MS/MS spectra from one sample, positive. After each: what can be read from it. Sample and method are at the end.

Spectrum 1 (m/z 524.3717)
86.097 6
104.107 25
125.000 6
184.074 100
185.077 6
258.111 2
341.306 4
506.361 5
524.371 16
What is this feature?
Fragments are those of a lysophosphatidylcholine. Mass fits LPC 18:0, C26H54NO7P, as [M+H]+. RT 423 s.
Peaks: 86.097 C5H12N+; 104.107 C5H14NO+; 125.000 C2H6O4P+; 184.074 C5H15NO4P+; 341.306 C21H41O3+; 506.361 C26H53NO6P+; 524.371 precursor

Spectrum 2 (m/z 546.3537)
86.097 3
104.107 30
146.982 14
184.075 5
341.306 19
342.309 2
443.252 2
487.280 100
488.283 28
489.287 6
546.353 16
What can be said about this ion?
C26H54NO7P, seen as [M+Na]+: LPC 18:0. RT 423 s.
Peaks: 86.097 C5H12N+; 104.107 C5H14NO+; 146.982 C2H5NaO4P+; 341.306 C21H41O3+; 487.280 C23H45NaO7P+; 546.353 precursor

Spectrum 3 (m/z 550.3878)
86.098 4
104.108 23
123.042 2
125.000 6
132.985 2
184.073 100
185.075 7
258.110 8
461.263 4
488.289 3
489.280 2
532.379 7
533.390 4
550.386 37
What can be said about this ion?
Level 3: LPC 20:1 | C28H56NO7P | [M+H]+. The chain is known only by its carbons and double bonds. RT 430 s.
Peaks: 104.108 C5H14NO+; 125.000 C2H6O4P+; 184.073 C5H15NO4P+; 258.110 C8H21NO6P+; 532.379 C28H55NO6P+; 550.386 precursor

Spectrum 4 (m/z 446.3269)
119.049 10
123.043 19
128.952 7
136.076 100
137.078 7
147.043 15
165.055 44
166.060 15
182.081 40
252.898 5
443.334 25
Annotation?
The ion is C27H44NO4+. Class: Carboxylic acids and derivatives. RT 461 s.
Peaks: 119.049 C8H7O+; 136.076 C8H10NO+; 165.055 C9H9O3+; 182.081 C9H12NO3+

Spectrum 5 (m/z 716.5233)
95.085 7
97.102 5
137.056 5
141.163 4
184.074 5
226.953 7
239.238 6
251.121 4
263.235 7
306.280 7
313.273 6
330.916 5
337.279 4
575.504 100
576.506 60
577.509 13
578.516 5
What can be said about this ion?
The ion is C39H75NO8P+. Class: Glycerophospholipids. RT 486 s.
Peaks: 95.085 C7H11+; 97.102 C7H13+; 184.074 C5H15NO4P+; 239.238 C16H31O+; 306.280 C20H36NO+; 313.273 C19H37O3+; 575.504 C37H67O4+; 578.516 C36H68NO4+

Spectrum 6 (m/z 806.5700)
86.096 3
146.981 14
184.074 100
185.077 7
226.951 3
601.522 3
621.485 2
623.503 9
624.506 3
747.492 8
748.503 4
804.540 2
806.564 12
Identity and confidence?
Likely formula C46H80NO8P ([M+H]+, ion C46H81NO8P+). Class: Glycerophospholipids. RT 487 s.
Peaks: 184.074 C5H15NO4P+; 806.564 precursor

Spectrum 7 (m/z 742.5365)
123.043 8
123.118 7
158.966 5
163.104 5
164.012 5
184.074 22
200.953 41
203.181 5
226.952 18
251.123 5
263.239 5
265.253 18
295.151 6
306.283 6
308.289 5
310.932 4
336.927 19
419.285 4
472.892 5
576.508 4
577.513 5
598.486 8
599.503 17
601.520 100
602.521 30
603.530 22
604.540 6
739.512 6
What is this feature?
The ion is C41H77NO8P+. RT 522 s.
Peaks: 123.118 C9H15+; 164.012 C4H7NO4P+; 184.074 C5H15NO4P+; 265.253 C18H33O+; 598.486 C38H64NO4+; 599.503 C39H67O4+; 601.520 C39H69O4+

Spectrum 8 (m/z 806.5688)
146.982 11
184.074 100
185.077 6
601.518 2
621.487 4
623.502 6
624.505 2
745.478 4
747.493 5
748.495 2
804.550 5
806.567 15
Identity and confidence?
Likely formula C46H80NO8P ([M+H]+, ion C46H81NO8P+). Class: Glycerophospholipids. RT 532 s.
Peaks: 184.074 C5H15NO4P+; 806.567 precursor

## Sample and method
Source: Mus musculus
Acquired on: maXis
Preparation in this study: Frozen tissue extracted with methanol-water (4:1); reverse phase C18 LC-MS/MS, positive electrospray, maXis II QTOF.
Sex: male
Material: liver
Latitude and longitude as deposited: 32.88 N, 117.23 W
Method: C18 reverse phase, ESI positive, maXis II
Treatment: gavage of labeled Tyr-CA
Medium: normal chow
Extract: methanol-water (4:1)
Dataset: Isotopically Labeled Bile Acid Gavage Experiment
Keywords: bile acids, stable isotope labeling
Repository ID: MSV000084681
